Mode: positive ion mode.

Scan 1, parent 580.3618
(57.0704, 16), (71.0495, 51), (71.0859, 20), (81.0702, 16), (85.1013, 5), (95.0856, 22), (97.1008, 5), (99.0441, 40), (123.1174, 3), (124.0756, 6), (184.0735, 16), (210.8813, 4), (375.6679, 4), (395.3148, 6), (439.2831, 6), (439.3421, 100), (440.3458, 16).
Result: The ion is C28H55NO9P+. Eluted at 7.2 min.
Peaks:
57.0704 C4H9+
71.0495 C4H7O+
71.0859 C5H11+
81.0702 C6H9+
85.1013 C6H13+
95.0856 C7H11+
97.1008 C7H13+
99.0441 C5H7O2+
124.0756 C7H10NO+
184.0735 C5H15NO4P+
395.3148 C24H43O4+ (loss of C4H12NO5P)
439.2831 C21H44O7P+ (loss of C7H11NO2)
439.3421 C26H47O5+ (loss of C2H8NO4P)

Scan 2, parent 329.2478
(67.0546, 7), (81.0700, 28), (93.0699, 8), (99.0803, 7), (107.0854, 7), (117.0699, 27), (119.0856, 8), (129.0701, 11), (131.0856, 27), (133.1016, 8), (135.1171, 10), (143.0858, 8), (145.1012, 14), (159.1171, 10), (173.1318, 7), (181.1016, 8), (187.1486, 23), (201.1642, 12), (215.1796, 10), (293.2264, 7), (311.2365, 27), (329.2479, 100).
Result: The ion is C22H33O2+. Eluted at 7.1 min.
Peaks:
67.0546 C5H7+
81.0700 C6H9+
93.0699 C7H9+
99.0803 C6H11O+
107.0854 C8H11+
117.0699 C9H9+
119.0856 C9H11+
129.0701 C10H9+
131.0856 C10H11+ (loss of C12H22O2)
133.1016 C10H13+ (loss of C12H20O2)
135.1171 C10H15+ (loss of C12H18O2)
143.0858 C11H11+ (loss of C11H22O2)
145.1012 C11H13+ (loss of C11H20O2)
159.1171 C12H15+ (loss of C10H18O2)
173.1318 C13H17+ (loss of C9H16O2)
187.1486 C14H19+ (loss of C8H14O2)
201.1642 C15H21+ (loss of C7H12O2)
215.1796 C16H23+ (loss of C6H10O2)
293.2264 C22H29+ (loss of 2 H2O)
311.2365 C22H31O+ (loss of H2O)
329.2479 C22H33O2+ (precursor)

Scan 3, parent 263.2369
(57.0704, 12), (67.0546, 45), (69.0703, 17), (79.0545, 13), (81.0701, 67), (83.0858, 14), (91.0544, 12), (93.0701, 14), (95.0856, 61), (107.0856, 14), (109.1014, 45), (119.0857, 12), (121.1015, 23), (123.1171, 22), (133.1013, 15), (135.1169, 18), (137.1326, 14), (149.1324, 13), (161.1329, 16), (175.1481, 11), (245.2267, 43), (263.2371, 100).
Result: The ion is C18H31O+. Eluted at 7.3 min.
Peaks:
57.0704 C4H9+
67.0546 C5H7+ (loss of C13H24O)
69.0703 C5H9+ (loss of C13H22O)
79.0545 C6H7+ (loss of C12H24O)
81.0701 C6H9+ (loss of C12H22O)
83.0858 C6H11+ (loss of C12H20O)
91.0544 C7H7+ (loss of C11H24O)
93.0701 C7H9+ (loss of C11H22O)
95.0856 C7H11+ (loss of C11H20O)
107.0856 C8H11+ (loss of C10H20O)
109.1014 C8H13+ (loss of C10H18O)
119.0857 C9H11+ (loss of C9H20O)
121.1015 C9H13+ (loss of C9H18O)
123.1171 C9H15+ (loss of C9H16O)
133.1013 C10H13+ (loss of C8H18O)
135.1169 C10H15+ (loss of C8H16O)
137.1326 C10H17+ (loss of C8H14O)
149.1324 C11H17+ (loss of C7H14O)
161.1329 C12H17+ (loss of C6H14O)
175.1481 C13H19+ (loss of C5H12O)
245.2267 C18H29+ (loss of H2O)
263.2371 C18H31O+ (precursor)

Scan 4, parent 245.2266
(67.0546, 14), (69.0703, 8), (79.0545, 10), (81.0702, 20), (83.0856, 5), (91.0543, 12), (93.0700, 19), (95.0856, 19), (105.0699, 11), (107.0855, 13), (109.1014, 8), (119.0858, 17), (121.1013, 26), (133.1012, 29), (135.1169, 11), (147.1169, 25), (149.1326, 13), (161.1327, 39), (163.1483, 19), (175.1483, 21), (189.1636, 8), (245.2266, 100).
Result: The ion is C18H29+. Eluted at 7.4 min.
Peaks:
67.0546 C5H7+ (loss of C13H22)
69.0703 C5H9+ (loss of C13H20)
79.0545 C6H7+ (loss of C12H22)
81.0702 C6H9+ (loss of C12H20)
83.0856 C6H11+ (loss of C12H18)
91.0543 C7H7+ (loss of C11H22)
93.0700 C7H9+ (loss of C11H20)
95.0856 C7H11+ (loss of C11H18)
105.0699 C8H9+ (loss of C10H20)
107.0855 C8H11+ (loss of C10H18)
109.1014 C8H13+ (loss of C10H16)
119.0858 C9H11+ (loss of C9H18)
121.1013 C9H13+ (loss of C9H16)
133.1012 C10H13+ (loss of C8H16)
135.1169 C10H15+ (loss of C8H14)
147.1169 C11H15+ (loss of C7H14)
149.1326 C11H17+ (loss of C7H12)
161.1327 C12H17+ (loss of C6H12)
163.1483 C12H19+ (loss of C6H10)
175.1483 C13H19+ (loss of C5H10)
189.1636 C14H21+ (loss of C4H8)
245.2266 C18H29+ (precursor)

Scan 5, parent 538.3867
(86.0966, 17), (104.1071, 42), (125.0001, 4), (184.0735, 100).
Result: LPC 19:0, C27H56NO7P, [M+H]+; lysophosphatidylcholine by its class-specific fragments. Branching and the place of the chain on the backbone are not determined. Eluted at 7.1 min.
Peaks:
86.0966 C5H12N+
104.1071 C5H14NO+
125.0001 C2H6O4P+
184.0735 C5H15NO4P+

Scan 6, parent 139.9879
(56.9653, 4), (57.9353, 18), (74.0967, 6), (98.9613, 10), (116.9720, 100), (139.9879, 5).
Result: Not annotated. Eluted at 7.2 min.

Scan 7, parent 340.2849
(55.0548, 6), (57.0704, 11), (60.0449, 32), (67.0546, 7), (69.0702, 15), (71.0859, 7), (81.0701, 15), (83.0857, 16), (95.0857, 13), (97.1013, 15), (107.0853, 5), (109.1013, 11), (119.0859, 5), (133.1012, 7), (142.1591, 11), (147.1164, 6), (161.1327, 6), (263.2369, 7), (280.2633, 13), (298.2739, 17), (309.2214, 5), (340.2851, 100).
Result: The ion is C20H38NO3+. Eluted at 7.2 min.
Peaks:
55.0548 C4H7+
57.0704 C4H9+
60.0449 C2H6NO+
67.0546 C5H7+
69.0702 C5H9+
71.0859 C5H11+
81.0701 C6H9+
83.0857 C6H11+
95.0857 C7H11+
97.1013 C7H13+
107.0853 C8H11+
109.1013 C8H13+
119.0859 C9H11+
133.1012 C10H13+
142.1591 C9H20N+ (loss of C11H18O3)
147.1164 C11H15+ (loss of C9H23NO3)
161.1327 C12H17+ (loss of C8H21NO3)
263.2369 C18H31O+ (loss of C2H7NO2)
280.2633 C18H34NO+ (loss of C2H4O2)
298.2739 C18H36NO2+ (loss of C2H2O)
340.2851 C20H38NO3+ (precursor)

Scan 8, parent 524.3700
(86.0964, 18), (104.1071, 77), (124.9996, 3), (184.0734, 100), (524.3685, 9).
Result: [M+H]+ of LPC 18:0, C26H54NO7P (rule-based lipid annotation). Eluted at 7.3 min.
Peaks:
86.0964 C5H12N+
104.1071 C5H14NO+
184.0734 C5H15NO4P+
524.3685 C26H55NO7P+ (precursor)

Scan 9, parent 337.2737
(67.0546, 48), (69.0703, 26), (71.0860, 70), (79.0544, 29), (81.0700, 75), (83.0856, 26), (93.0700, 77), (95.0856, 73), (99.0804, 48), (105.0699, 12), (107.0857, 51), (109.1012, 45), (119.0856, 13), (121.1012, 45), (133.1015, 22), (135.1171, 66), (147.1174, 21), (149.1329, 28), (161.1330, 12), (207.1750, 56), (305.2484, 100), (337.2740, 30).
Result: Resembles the [M+H-H2O]+ spectrum of FA 18:1;O methyl ester (m/z 295.2632); the precursor differs by +C2H2O. Ion formula C21H37O3+. The scaffold is a hypothesis. Eluted at 7.1 min.
Peaks:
67.0546 C5H7+
69.0703 C5H9+
71.0860 C5H11+
79.0544 C6H7+
81.0700 C6H9+
83.0856 C6H11+
93.0700 C7H9+
95.0856 C7H11+
99.0804 C6H11O+
105.0699 C8H9+
107.0857 C8H11+
109.1012 C8H13+
119.0856 C9H11+
121.1012 C9H13+
133.1015 C10H13+
135.1171 C10H15+
147.1174 C11H15+ (loss of C10H22O3)
149.1329 C11H17+ (loss of C10H20O3)
161.1330 C12H17+ (loss of C9H20O3)
207.1750 C14H23O+ (loss of C7H14O2)
305.2484 C20H33O2+ (loss of CH4O)
337.2740 C21H37O3+ (precursor)

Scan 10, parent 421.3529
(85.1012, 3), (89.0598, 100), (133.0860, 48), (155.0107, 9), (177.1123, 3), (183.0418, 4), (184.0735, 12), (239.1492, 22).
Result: C23H49O6+; most likely C23H48O6 as [M+H]+. No structure assigned. Eluted at 7.4 min.
Candidates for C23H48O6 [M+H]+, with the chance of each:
2-[2-[2-[2-(2-tridecoxyethoxy)ethoxy]ethoxy]ethoxy]ethanol, CCCCCCCCCCCCCOCCOCCOCCOCCOCCO, p=12%
CCCCCCCCCCCC(C)OCCOCCOCCOCCOCCO (in silico), p=3%
something else, p=85%
Peaks:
239.1492 C10H23O6+ (loss of C13H26)

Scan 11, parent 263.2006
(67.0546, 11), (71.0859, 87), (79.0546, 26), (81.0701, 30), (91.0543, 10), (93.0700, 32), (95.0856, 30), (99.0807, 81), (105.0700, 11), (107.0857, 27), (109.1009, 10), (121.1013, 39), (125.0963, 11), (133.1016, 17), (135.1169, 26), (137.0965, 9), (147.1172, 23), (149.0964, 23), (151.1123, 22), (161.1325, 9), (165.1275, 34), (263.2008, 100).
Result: The ion is C17H27O2+. Eluted at 7.2 min.
Peaks:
67.0546 C5H7+ (loss of C12H20O2)
71.0859 C5H11+ (loss of C12H16O2)
79.0546 C6H7+ (loss of C11H20O2)
81.0701 C6H9+ (loss of C11H18O2)
91.0543 C7H7+ (loss of C10H20O2)
93.0700 C7H9+ (loss of C10H18O2)
95.0856 C7H11+ (loss of C10H16O2)
99.0807 C6H11O+ (loss of C11H16O)
105.0700 C8H9+ (loss of C9H18O2)
107.0857 C8H11+ (loss of C9H16O2)
109.1009 C8H13+ (loss of C9H14O2)
121.1013 C9H13+ (loss of C8H14O2)
125.0963 C8H13O+ (loss of C9H14O)
133.1016 C10H13+ (loss of C7H14O2)
135.1169 C10H15+ (loss of C7H12O2)
137.0965 C9H13O+ (loss of C8H14O)
147.1172 C11H15+ (loss of C6H12O2)
149.0964 C10H13O+ (loss of C7H14O)
151.1123 C10H15O+ (loss of C7H12O)
161.1325 C12H17+ (loss of C5H10O2)
165.1275 C11H17O+ (loss of C6H10O)
263.2008 C17H27O2+ (precursor)

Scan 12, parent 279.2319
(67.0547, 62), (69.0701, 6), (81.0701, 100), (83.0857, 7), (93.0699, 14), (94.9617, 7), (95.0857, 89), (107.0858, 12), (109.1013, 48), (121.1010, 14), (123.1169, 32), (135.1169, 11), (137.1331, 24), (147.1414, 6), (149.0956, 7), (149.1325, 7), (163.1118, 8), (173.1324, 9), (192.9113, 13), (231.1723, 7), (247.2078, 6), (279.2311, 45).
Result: The ion is C18H31O2+. Eluted at 7.4 min.
Peaks:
67.0547 C5H7+
69.0701 C5H9+
81.0701 C6H9+ (loss of C12H22O2)
83.0857 C6H11+ (loss of C12H20O2)
93.0699 C7H9+ (loss of C11H22O2)
95.0857 C7H11+ (loss of C11H20O2)
107.0858 C8H11+ (loss of C10H20O2)
109.1013 C8H13+ (loss of C10H18O2)
121.1010 C9H13+ (loss of C9H18O2)
123.1169 C9H15+ (loss of C9H16O2)
135.1169 C10H15+ (loss of C8H16O2)
137.1331 C10H17+ (loss of C8H14O2)
149.0956 C10H13O+ (loss of C8H18O)
149.1325 C11H17+ (loss of C7H14O2)
163.1118 C11H15O+ (loss of C7H16O)
279.2311 C18H31O2+ (precursor)

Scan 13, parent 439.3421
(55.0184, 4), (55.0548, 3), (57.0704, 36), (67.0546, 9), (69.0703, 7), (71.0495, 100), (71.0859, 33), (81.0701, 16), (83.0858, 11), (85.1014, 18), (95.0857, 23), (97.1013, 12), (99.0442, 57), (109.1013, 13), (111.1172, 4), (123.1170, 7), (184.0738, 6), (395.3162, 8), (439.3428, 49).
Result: The ion is C26H47O5+. Eluted at 7.1 min.
Peaks:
55.0184 C3H3O+
57.0704 C4H9+
67.0546 C5H7+
69.0703 C5H9+
71.0495 C4H7O+
71.0859 C5H11+
81.0701 C6H9+
83.0858 C6H11+
85.1014 C6H13+
95.0857 C7H11+
97.1013 C7H13+
99.0442 C5H7O2+
109.1013 C8H13+
111.1172 C8H15+
123.1170 C9H15+
395.3162 C24H43O4+ (loss of C2H4O)
439.3428 C26H47O5+ (precursor)

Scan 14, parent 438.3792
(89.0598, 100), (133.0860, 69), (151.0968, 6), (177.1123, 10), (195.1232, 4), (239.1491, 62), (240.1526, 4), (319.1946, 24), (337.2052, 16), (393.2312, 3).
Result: C23H52NO6+; most likely C23H48O6 as [M+NH4]+. No structure assigned. Eluted at 7.4 min.
Candidates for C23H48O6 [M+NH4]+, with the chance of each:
2-[2-[2-[2-(2-tridecoxyethoxy)ethoxy]ethoxy]ethoxy]ethanol, CCCCCCCCCCCCCOCCOCCOCCOCCOCCO, p=14%
CCCCCCCCCCCC(C)OCCOCCOCCOCCOCCO (in silico), p=9%
CCCCCCCC(CCCCC)OCCOCCOCCOCCOCCO, p=3%
something else, p=74%
Peaks:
151.0968 C6H15O4+
239.1491 C10H23O6+ (loss of C13H29N)

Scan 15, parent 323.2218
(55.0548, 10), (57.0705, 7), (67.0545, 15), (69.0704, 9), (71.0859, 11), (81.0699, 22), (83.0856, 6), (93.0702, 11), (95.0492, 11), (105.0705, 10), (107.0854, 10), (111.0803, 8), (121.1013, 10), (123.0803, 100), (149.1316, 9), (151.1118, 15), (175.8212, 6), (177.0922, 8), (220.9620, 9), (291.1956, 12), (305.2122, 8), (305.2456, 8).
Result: The ion is C19H31O4+. Eluted at 7.2 min.
Peaks:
55.0548 C4H7+
57.0705 C4H9+
67.0545 C5H7+
69.0704 C5H9+
71.0859 C5H11+
81.0699 C6H9+
83.0856 C6H11+
93.0702 C7H9+
95.0492 C6H7O+
105.0705 C8H9+
107.0854 C8H11+
111.0803 C7H11O+
121.1013 C9H13+
123.0803 C8H11O+
151.1118 C10H15O+ (loss of C9H16O3)
177.0922 C11H13O2+ (loss of C8H18O2)
291.1956 C18H27O3+ (loss of CH4O)
305.2122 C19H29O3+ (loss of H2O)

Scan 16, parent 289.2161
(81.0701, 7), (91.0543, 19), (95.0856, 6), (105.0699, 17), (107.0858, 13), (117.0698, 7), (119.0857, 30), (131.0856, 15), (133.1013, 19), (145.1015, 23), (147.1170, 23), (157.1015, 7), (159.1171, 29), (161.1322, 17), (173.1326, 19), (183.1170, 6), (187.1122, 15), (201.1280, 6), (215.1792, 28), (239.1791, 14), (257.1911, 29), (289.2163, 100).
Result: The ion is C19H29O2+. Eluted at 7.1 min.
Peaks:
81.0701 C6H9+
91.0543 C7H7+ (loss of C12H22O2)
95.0856 C7H11+ (loss of C12H18O2)
105.0699 C8H9+ (loss of C11H20O2)
107.0858 C8H11+ (loss of C11H18O2)
117.0698 C9H9+ (loss of C10H20O2)
119.0857 C9H11+ (loss of C10H18O2)
131.0856 C10H11+ (loss of C9H18O2)
133.1013 C10H13+ (loss of C9H16O2)
145.1015 C11H13+ (loss of C8H16O2)
147.1170 C11H15+ (loss of C8H14O2)
157.1015 C12H13+ (loss of C7H16O2)
159.1171 C12H15+ (loss of C7H14O2)
161.1322 C12H17+ (loss of C7H12O2)
173.1326 C13H17+ (loss of C6H12O2)
187.1122 C13H15O+ (loss of C6H14O)
201.1280 C14H17O+ (loss of C5H12O)
215.1792 C16H23+ (loss of C3H6O2)
239.1791 C18H23+ (loss of CH6O2)
257.1911 C18H25O+ (loss of CH4O)
289.2163 C19H29O2+ (precursor)

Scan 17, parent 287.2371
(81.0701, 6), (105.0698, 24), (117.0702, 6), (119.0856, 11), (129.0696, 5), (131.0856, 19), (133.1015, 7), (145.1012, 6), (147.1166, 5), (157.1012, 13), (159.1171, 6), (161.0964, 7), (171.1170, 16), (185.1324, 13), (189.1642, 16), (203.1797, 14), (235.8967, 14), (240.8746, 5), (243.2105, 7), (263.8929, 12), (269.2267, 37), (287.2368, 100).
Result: The ion is C20H31O+. Eluted at 7.4 min.
Peaks:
81.0701 C6H9+
105.0698 C8H9+ (loss of C12H22O)
117.0702 C9H9+ (loss of C11H22O)
119.0856 C9H11+ (loss of C11H20O)
129.0696 C10H9+ (loss of C10H22O)
131.0856 C10H11+ (loss of C10H20O)
133.1015 C10H13+ (loss of C10H18O)
145.1012 C11H13+ (loss of C9H18O)
147.1166 C11H15+ (loss of C9H16O)
157.1012 C12H13+ (loss of C8H18O)
159.1171 C12H15+ (loss of C8H16O)
161.0964 C11H13O+ (loss of C9H18)
171.1170 C13H15+ (loss of C7H16O)
185.1324 C14H17+ (loss of C6H14O)
189.1642 C14H21+ (loss of C6H10O)
203.1797 C15H23+ (loss of C5H8O)
243.2105 C18H27+ (loss of C2H4O)
269.2267 C20H29+ (loss of H2O)
287.2368 C20H31O+ (precursor)

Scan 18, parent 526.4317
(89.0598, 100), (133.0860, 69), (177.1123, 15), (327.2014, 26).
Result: C27H60NO8+; most likely C27H56O8 as [M+NH4]+. No structure assigned. Eluted at 7.4 min.
Candidates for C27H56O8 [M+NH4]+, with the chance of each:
CCCCCCCCCCCCCOCCOCCOCCOCCOCCOCCOCCO, p=19%
CCCCCCCCCCCC(C)OCCOCCOCCOCCOCCOCCOCCO (in silico), p=10%
something else, p=71%
Peaks:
327.2014 C14H31O8+ (loss of C13H29N)

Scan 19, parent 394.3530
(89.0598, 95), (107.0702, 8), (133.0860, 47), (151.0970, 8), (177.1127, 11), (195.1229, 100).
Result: C21H48NO5+; most likely C21H44O5 as [M+NH4]+. No structure assigned. Eluted at 7.4 min.
Candidates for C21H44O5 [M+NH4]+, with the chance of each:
2-[2-[2-(2-tridecoxyethoxy)ethoxy]ethoxy]ethanol, CCCCCCCCCCCCCOCCOCCOCCOCCO, p=13%
2-[2-[2-(2-tridecan-7-yloxyethoxy)ethoxy]ethoxy]ethanol, CCCCCCC(CCCCCC)OCCOCCOCCOCCO, p=6%
CCCCCCCCCCCC(C)OCCOCCOCCOCCO (in silico), p=4%
something else, p=77%
Peaks:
107.0702 C4H11O3+
151.0970 C6H15O4+
195.1229 C8H19O5+ (loss of C13H29N)

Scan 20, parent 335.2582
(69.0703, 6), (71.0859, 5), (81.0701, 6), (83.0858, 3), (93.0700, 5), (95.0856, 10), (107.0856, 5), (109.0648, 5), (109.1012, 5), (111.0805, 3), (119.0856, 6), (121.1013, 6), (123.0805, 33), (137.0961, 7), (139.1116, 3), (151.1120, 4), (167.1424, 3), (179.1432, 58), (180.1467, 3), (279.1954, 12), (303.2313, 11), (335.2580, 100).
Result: The ion is C21H35O3+. Eluted at 7.4 min.
Candidates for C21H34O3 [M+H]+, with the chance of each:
methyl 9-(3,4-dimethyl-5-pentylfuran-2-yl)non-8-enoate, CCCCCc1oc(C=CCCCCCCC(=O)OC)c(C)c1C, p=36%
something else, p=64%
Peaks:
69.0703 C5H9+
71.0859 C5H11+
81.0701 C6H9+
83.0858 C6H11+
93.0700 C7H9+
95.0856 C7H11+
107.0856 C8H11+
109.0648 C7H9O+
109.1012 C8H13+
111.0805 C7H11O+
119.0856 C9H11+
121.1013 C9H13+
123.0805 C8H11O+
137.0961 C9H13O+ (loss of C12H22O2)
139.1116 C9H15O+ (loss of C12H20O2)
151.1120 C10H15O+ (loss of C11H20O2)
167.1424 C11H19O+ (loss of C10H16O2)
179.1432 C12H19O+ (loss of C9H16O2)
279.1954 C17H27O3+ (loss of C4H8)
303.2313 C20H31O2+ (loss of CH4O)
335.2580 C21H35O3+ (precursor)

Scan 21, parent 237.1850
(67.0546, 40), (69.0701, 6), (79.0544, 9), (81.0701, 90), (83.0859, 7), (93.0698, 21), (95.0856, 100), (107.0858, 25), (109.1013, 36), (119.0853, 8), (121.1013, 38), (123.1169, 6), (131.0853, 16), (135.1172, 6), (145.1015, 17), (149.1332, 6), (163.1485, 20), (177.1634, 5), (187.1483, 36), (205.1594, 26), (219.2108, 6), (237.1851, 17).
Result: The ion is C15H25O2+. Eluted at 7.3 min.
Peaks:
67.0546 C5H7+ (loss of C10H18O2)
69.0701 C5H9+ (loss of C10H16O2)
79.0544 C6H7+ (loss of C9H18O2)
81.0701 C6H9+ (loss of C9H16O2)
83.0859 C6H11+ (loss of C9H14O2)
93.0698 C7H9+ (loss of C8H16O2)
95.0856 C7H11+ (loss of C8H14O2)
107.0858 C8H11+ (loss of C7H14O2)
109.1013 C8H13+ (loss of C7H12O2)
119.0853 C9H11+ (loss of C6H14O2)
121.1013 C9H13+ (loss of C6H12O2)
123.1169 C9H15+ (loss of C6H10O2)
135.1172 C10H15+ (loss of C5H10O2)
149.1332 C11H17+ (loss of C4H8O2)
163.1485 C12H19+ (loss of C3H6O2)
177.1634 C13H21+ (loss of C2H4O2)
187.1483 C14H19+ (loss of CH6O2)
205.1594 C14H21O+ (loss of CH4O)
237.1851 C15H25O2+ (precursor)

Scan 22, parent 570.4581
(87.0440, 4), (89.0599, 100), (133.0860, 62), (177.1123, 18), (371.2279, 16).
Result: C29H64NO9+; most likely C29H60O9 as [M+NH4]+. No structure assigned. Eluted at 7.4 min.
Candidates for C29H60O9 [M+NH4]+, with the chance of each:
CCCCCCCCCCCC(C)OCCOCCOCCOCCOCCOCCOCCOCCO, p=26%
CCCCCCCCCCCCCOCCOCCOCCOCCOCCOCCOCCOCCO, p=14%
CCCCCCCCCCC(CC)OCCOCCOCCOCCOCCOCCOCCOCCO (in silico), p=4%
CCCCCCC(CCCCCC)OCCOCCOCCOCCOCCOCCOCCOCCO (in silico), p=3%
something else, p=53%
Peaks:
87.0440 C4H7O2+
89.0599 C4H9O2+
133.0860 C6H13O3+
177.1123 C8H17O4+
371.2279 C16H35O9+ (loss of C13H29N)

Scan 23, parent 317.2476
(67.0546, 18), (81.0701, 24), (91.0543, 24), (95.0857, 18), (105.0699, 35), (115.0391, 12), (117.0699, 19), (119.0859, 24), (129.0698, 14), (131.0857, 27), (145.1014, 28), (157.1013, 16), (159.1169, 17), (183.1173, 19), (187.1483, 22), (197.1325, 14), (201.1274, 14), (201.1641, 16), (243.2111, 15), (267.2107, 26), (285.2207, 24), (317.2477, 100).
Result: The ion is C21H33O2+. Eluted at 7.2 min.
Peaks:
67.0546 C5H7+
81.0701 C6H9+
91.0543 C7H7+
95.0857 C7H11+
105.0699 C8H9+
117.0699 C9H9+
119.0859 C9H11+ (loss of C12H22O2)
129.0698 C10H9+ (loss of C11H24O2)
131.0857 C10H11+ (loss of C11H22O2)
145.1014 C11H13+ (loss of C10H20O2)
157.1013 C12H13+ (loss of C9H20O2)
159.1169 C12H15+ (loss of C9H18O2)
187.1483 C14H19+ (loss of C7H14O2)
201.1274 C14H17O+ (loss of C7H16O)
201.1641 C15H21+ (loss of C6H12O2)
243.2111 C18H27+ (loss of C3H6O2)
267.2107 C20H27+ (loss of CH6O2)
285.2207 C20H29O+ (loss of CH4O)
317.2477 C21H33O2+ (precursor)

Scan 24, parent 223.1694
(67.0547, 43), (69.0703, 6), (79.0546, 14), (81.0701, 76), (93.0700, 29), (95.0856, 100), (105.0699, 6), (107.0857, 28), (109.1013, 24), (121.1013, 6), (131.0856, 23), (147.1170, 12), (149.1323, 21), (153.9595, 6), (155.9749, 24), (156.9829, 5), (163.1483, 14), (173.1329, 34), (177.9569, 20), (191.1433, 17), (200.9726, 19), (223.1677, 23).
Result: The ion is C14H23O2+. Eluted at 7.3 min.
Peaks:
67.0547 C5H7+ (loss of C9H16O2)
69.0703 C5H9+ (loss of C9H14O2)
79.0546 C6H7+ (loss of C8H16O2)
81.0701 C6H9+ (loss of C8H14O2)
93.0700 C7H9+ (loss of C7H14O2)
95.0856 C7H11+ (loss of C7H12O2)
105.0699 C8H9+ (loss of C6H14O2)
107.0857 C8H11+ (loss of C6H12O2)
109.1013 C8H13+ (loss of C6H10O2)
121.1013 C9H13+ (loss of C5H10O2)
147.1170 C11H15+ (loss of C3H8O2)
149.1323 C11H17+ (loss of C3H6O2)
163.1483 C12H19+ (loss of C2H4O2)
173.1329 C13H17+ (loss of CH6O2)
191.1433 C13H19O+ (loss of CH4O)
223.1677 C14H23O2+ (precursor)

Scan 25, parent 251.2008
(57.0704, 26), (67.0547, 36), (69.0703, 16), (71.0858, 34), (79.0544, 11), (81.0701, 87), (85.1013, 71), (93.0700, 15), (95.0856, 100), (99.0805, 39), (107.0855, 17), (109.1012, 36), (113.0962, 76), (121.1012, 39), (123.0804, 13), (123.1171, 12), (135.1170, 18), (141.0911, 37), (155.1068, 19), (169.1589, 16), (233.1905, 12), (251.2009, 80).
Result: The ion is C16H27O2+. Eluted at 7.1 min.
Peaks:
57.0704 C4H9+ (loss of C12H18O2)
67.0547 C5H7+ (loss of C11H20O2)
69.0703 C5H9+ (loss of C11H18O2)
71.0858 C5H11+ (loss of C11H16O2)
79.0544 C6H7+ (loss of C10H20O2)
81.0701 C6H9+ (loss of C10H18O2)
85.1013 C6H13+ (loss of C10H14O2)
93.0700 C7H9+ (loss of C9H18O2)
95.0856 C7H11+ (loss of C9H16O2)
99.0805 C6H11O+ (loss of C10H16O)
107.0855 C8H11+ (loss of C8H16O2)
109.1012 C8H13+ (loss of C8H14O2)
113.0962 C7H13O+ (loss of C9H14O)
121.1012 C9H13+ (loss of C7H14O2)
123.0804 C8H11O+ (loss of C8H16O)
123.1171 C9H15+ (loss of C7H12O2)
135.1170 C10H15+ (loss of C6H12O2)
141.0911 C8H13O2+ (loss of C8H14)
155.1068 C9H15O2+ (loss of C7H12)
169.1589 C11H21O+ (loss of C5H6O)
233.1905 C16H25O+ (loss of H2O)
251.2009 C16H27O2+ (precursor)

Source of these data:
Species: Mus musculus
Instrument: Q Exactive
Preparation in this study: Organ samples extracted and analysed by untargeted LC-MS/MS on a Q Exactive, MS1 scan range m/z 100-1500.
Sample: sex: female
Study: ABX 3D Mouse Plates 22-28
